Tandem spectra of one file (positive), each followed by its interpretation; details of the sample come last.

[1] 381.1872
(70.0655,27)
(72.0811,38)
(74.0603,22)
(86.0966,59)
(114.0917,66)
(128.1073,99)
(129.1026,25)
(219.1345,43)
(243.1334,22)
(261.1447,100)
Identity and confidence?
C15H29N2O9+; most likely C15H28N2O9 as [M+H]+. No structure assigned. Elutes at 1.3 min.
Fragment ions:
- 70.0655 C4H8N+
- 72.0811 C4H10N+
- 74.0603 C3H8NO+
- 86.0966 C5H12N+
- 114.0917 C6H12NO+
- 128.1073 C7H14NO+
- 129.1026 C6H13N2O+
- 219.1345 C9H19N2O4+ (loss of C6H10O5)
- 243.1334 C11H19N2O4+ (loss of C4H10O5)
- 261.1447 C11H21N2O5+ (loss of C4H8O4)

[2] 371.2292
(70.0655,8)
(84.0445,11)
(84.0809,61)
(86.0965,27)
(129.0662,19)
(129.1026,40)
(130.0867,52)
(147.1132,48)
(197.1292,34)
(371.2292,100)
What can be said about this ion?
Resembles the [M+H]+ spectrum of PyroGlu-Pro-Lys (NCCCCC(NC(=O)C1CCCN1C(=O)C1CCC(=O)N1)C(=O)O, m/z 355.1976); the precursor differs by +CH4. Ion C17H31N4O5+, neutral C17H30N4O5. The formula is firmer than the structure. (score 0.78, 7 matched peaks). Elutes at 1.5 min.
Fragment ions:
- 70.0655 C4H8N+
- 84.0445 C4H6NO+
- 84.0809 C5H10N+
- 86.0965 C5H12N+
- 129.1026 C6H13N2O+
- 130.0867 C6H12NO2+
- 147.1132 C6H15N2O2+
- 197.1292 C10H17N2O2+ (loss of C7H14N2O3)
- 371.2292 C17H31N4O5+ precursor

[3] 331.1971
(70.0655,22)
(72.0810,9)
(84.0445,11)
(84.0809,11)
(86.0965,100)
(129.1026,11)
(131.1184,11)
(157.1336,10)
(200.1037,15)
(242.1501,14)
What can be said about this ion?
C14H27N4O5+; most likely C14H26N4O5 as [M+H]+. No structure assigned. Elutes at 1.2 min.
Fragment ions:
- 70.0655 C4H8N+
- 72.0810 C4H10N+
- 84.0445 C4H6NO+
- 84.0809 C5H10N+
- 86.0965 C5H12N+
- 129.1026 C6H13N2O+
- 131.1184 C6H15N2O+
- 157.1336 C8H17N2O+ (loss of C6H10N2O4)
- 200.1037 C8H14N3O3+ (loss of C6H13NO2)
- 242.1501 C11H20N3O3+ (loss of C3H7NO2)
Structure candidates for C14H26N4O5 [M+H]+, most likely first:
- Leu-Gln-Ala, CC(C)CC(N)C(=O)NC(CCC(N)=O)C(=O)NC(C)C(=O)O, p=16%
- Ile-Gln-Ala, CCC(C)C(N)C(=O)NC(CCC(N)=O)C(=O)NC(C)C(=O)O, p=6%
- other, p=78%

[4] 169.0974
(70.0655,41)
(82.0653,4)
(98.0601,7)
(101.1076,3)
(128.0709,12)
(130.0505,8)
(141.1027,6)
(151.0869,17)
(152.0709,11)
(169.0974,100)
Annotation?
Composition C8H13N2O2+; not identified further. Elutes at 1.3 min.
Fragment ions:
- 70.0655 C4H8N+ (loss of C4H5NO2)
- 82.0653 C5H8N+ (loss of C3H5NO2)
- 98.0601 C5H8NO+ (loss of C3H5NO)
- 128.0709 C6H10NO2+ (loss of C2H3N)
- 141.1027 C7H13N2O+ (loss of CO)
- 151.0869 C8H11N2O+ (loss of H2O)
- 152.0709 C8H10NO2+ (loss of NH3)
- 169.0974 C8H13N2O2+ precursor

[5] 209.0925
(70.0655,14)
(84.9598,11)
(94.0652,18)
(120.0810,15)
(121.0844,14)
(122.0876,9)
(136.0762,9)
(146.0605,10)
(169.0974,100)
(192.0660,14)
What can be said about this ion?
Composition C10H13N2O3+; not identified further. Elutes at 1.2 min.
Fragment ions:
- 70.0655 C4H8N+ (loss of C6H5NO3)
- 94.0652 C6H8N+ (loss of C4H5NO3)
- 120.0810 C8H10N+ (loss of C2H3NO3)
- 136.0762 C8H10NO+ (loss of C2H3NO2)
- 146.0605 C9H8NO+ (loss of CH5NO2)
- 192.0660 C10H10NO3+ (loss of NH3)

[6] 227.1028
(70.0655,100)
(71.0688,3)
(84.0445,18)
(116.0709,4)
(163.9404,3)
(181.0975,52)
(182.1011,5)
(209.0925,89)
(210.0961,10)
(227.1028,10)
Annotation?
Composition C10H15N2O4+; not identified further. Possibly formed in the source. Elutes at 1.4 min.
Fragment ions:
- 70.0655 C4H8N+ (loss of C6H7NO4)
- 84.0445 C4H6NO+ (loss of C6H9NO3)
- 181.0975 C9H13N2O2+ (loss of CH2O2)
- 209.0925 C10H13N2O3+ (loss of H2O)
- 227.1028 C10H15N2O4+ precursor

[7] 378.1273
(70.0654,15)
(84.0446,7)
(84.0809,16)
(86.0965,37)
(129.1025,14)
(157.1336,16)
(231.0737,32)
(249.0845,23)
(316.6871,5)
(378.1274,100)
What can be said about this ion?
Composition C15H21N3NaO7+; not identified further. This ion alone may not settle the call. Elutes at 1.3 min.
Fragment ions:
- 70.0654 C4H8N+
- 84.0446 C4H6NO+
- 84.0809 C5H10N+
- 86.0965 C5H12N+
- 129.1025 C6H13N2O+
- 157.1336 C8H17N2O+
- 231.0737 C10H12N2NaO3+ (loss of C5H9NO4)
- 249.0845 C10H14N2NaO4+ (loss of C5H7NO3)
- 378.1274 C15H21N3NaO7+ precursor

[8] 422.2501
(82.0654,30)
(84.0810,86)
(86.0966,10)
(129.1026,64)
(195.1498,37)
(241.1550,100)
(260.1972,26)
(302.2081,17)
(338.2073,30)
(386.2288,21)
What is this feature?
C18H36N3O8+; most likely C18H35N3O8 as [M+H]+. No structure assigned. Class: Carboxylic acids and derivatives. Elutes at 1.2 min.
Fragment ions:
- 82.0654 C5H8N+
- 84.0810 C5H10N+
- 86.0966 C5H12N+
- 129.1026 C6H13N2O+
- 195.1498 C11H19N2O+
- 241.1550 C12H21N2O3+ (loss of C6H15NO5)
- 260.1972 C12H26N3O3+ (loss of C6H10O5)
- 302.2081 C14H28N3O4+ (loss of C4H8O4)
- 338.2073 C17H28N3O4+ (loss of CH8O4)
- 386.2288 C18H32N3O6+ (loss of 2 H2O)

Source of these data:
Species: Staphylococcus aureus
Acquired on: Q Exactive
Preparation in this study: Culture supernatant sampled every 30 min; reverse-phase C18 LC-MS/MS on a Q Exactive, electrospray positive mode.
Run details: strain: USA300; medium: RPMI + 10% LB; time: 30 min; material: culture supernatant; method: C18 reverse phase, positive ESI, Q Exactive
Dataset: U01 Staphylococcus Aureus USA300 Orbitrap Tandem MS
